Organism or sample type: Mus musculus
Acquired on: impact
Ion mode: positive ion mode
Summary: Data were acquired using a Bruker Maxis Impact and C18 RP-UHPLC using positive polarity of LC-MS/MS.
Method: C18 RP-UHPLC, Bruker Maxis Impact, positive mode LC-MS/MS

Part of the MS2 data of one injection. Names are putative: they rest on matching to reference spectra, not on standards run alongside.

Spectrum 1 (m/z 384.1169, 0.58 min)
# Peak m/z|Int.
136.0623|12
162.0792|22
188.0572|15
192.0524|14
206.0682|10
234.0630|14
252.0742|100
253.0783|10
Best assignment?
Level 2: S-N6-succinyladenosine | C14H17N5O8 | [M+H]+ | O=C(O)CC(Nc1ncnc2c1ncn2C1OC(CO)C(O)C1O)C(=O)O. Class: Purine nucleosides.
Annotated peaks: 162.0792 = C7H8N5+ | 252.0742 = C9H10N5O4+

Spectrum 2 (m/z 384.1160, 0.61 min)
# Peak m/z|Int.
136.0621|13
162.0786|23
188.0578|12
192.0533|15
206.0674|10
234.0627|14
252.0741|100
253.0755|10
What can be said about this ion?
C14H17N5O8, seen as [M+H]+. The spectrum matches S-N6-succinyladenosine, O=C(O)CC(Nc1ncnc2c1ncn2C1OC(CO)C(O)C1O)C(=O)O (MSI level 2). (Nucleosides, nucleotides, and analogues > Purine nucleosides).
Annotated peaks: 162.0786 = C7H8N5+ | 192.0533 = C7H6N5O2+ | 252.0741 = C9H10N5O4+

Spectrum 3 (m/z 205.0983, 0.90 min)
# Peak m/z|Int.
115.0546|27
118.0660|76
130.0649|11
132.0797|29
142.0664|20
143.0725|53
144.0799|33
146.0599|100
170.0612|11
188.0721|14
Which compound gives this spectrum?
C11H12N2O2, seen as [M+H]+. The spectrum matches Tryptophan, NC(Cc1c[nH]c2ccccc12)C(=O)O (MSI level 2). Class: Organoheterocyclic compounds > Indoles and derivatives.
Annotated peaks: 115.0546 = C9H7+ | 118.0660 = C8H8N+ | 130.0649 = C9H8N+ indolylmethyl (quinolinium) | 142.0664 = C10H8N+ | 146.0599 = C9H8NO+ | 170.0612 = C11H8NO+ | 188.0721 = C11H10NO2+

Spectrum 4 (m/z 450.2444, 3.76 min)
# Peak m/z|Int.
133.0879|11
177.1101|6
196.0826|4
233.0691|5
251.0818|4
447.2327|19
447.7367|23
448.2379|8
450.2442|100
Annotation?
Unassigned.

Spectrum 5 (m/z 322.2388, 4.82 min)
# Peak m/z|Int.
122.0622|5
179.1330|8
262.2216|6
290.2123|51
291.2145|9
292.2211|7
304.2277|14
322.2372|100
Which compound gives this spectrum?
Likely formula C19H31NO3 ([M+H]+, ion C19H32NO3+).
Annotated peaks: 122.0622 = C7H8NO+ | 179.1330 = C11H17NO+• | 290.2123 = C18H28NO2+ | 304.2277 = C19H30NO2+ | 322.2372 = C19H32NO3+ (precursor)
Ranked candidates for C19H31NO3 [M+H]+: methyl 12-(5-hydroxy-6-methyl-2-pyridinyl)dodecanoate, COC(=O)CCCCCCCCCCCc1ccc(O)c(C)n1 0.27 | other 0.73

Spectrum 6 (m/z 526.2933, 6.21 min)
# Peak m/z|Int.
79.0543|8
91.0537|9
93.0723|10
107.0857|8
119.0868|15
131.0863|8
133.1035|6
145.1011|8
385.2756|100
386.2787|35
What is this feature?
[M+H]+ of LPE 22:6, C27H44NO7P (rule-based lipid annotation).
Annotated peaks: 79.0543 = C6H7+ | 91.0537 = C7H7+ | 107.0857 = C8H11+ | 119.0868 = C9H11+ | 131.0863 = C10H11+ | 145.1011 = C11H13+ | 385.2756 = C25H37O3+

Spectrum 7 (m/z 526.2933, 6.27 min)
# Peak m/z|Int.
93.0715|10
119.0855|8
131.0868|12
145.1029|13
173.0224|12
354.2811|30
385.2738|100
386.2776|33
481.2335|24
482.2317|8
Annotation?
[M+H]+ of LPE 22:6, C27H44NO7P (rule-based lipid annotation).
Annotated peaks: 93.0715 = C7H9+ | 119.0855 = C9H11+ | 131.0868 = C10H11+ | 145.1029 = C11H13+ | 173.0224 = C3H10O6P+ | 482.2317 = C24H37NO7P+

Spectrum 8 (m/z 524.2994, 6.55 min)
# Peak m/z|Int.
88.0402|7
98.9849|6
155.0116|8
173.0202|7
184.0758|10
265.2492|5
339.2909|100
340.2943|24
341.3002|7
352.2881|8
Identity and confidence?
C24H46NO9P, [M+H]+: LPS 18:1 or an isomer (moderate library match). (lysophosphatidylserine).
Annotated peaks: 88.0402 = C3H6NO2+ | 98.9849 = H4O4P+ | 155.0116 = C3H8O5P+ | 339.2909 = C21H39O3+

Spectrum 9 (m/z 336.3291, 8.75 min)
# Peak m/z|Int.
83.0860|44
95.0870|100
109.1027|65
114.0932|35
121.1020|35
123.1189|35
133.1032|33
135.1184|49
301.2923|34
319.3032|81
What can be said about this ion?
Likely formula C22H41NO ([M+H]+, ion C22H42NO+).
Annotated peaks: 83.0860 = C6H11+ | 95.0870 = C7H11+ | 109.1027 = C8H13+ | 114.0932 = C6H12NO+ | 121.1020 = C9H13+ | 123.1189 = C9H15+ | 133.1032 = C10H13+ | 135.1184 = C10H15+ | 301.2923 = C22H37+ | 319.3032 = C22H39O+

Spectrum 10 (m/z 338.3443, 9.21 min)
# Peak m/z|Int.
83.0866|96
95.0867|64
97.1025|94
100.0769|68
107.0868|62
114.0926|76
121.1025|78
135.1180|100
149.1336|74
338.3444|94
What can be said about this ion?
Lipid FA 22:1 amide (C22H43NO, [M+H]+), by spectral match. Belongs to fatty acid amide.
Annotated peaks: 83.0866 = C6H11+ | 95.0867 = C7H11+ | 97.1025 = C7H13+ | 100.0769 = C5H10NO+ | 107.0868 = C8H11+ | 114.0926 = C6H12NO+ | 121.1025 = C9H13+ | 135.1180 = C10H15+ | 149.1336 = C11H17+ | 338.3444 = C22H44NO+ (precursor)

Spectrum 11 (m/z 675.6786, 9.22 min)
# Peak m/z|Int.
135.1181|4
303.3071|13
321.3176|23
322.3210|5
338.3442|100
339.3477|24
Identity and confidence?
Ion formula C44H87N2O2+; adduct and structure open. Likely class: Fatty Acyls.
Annotated peaks: 135.1181 = C10H15+ | 303.3071 = C22H39+ | 321.3176 = C22H41O+ | 338.3442 = C22H44NO+
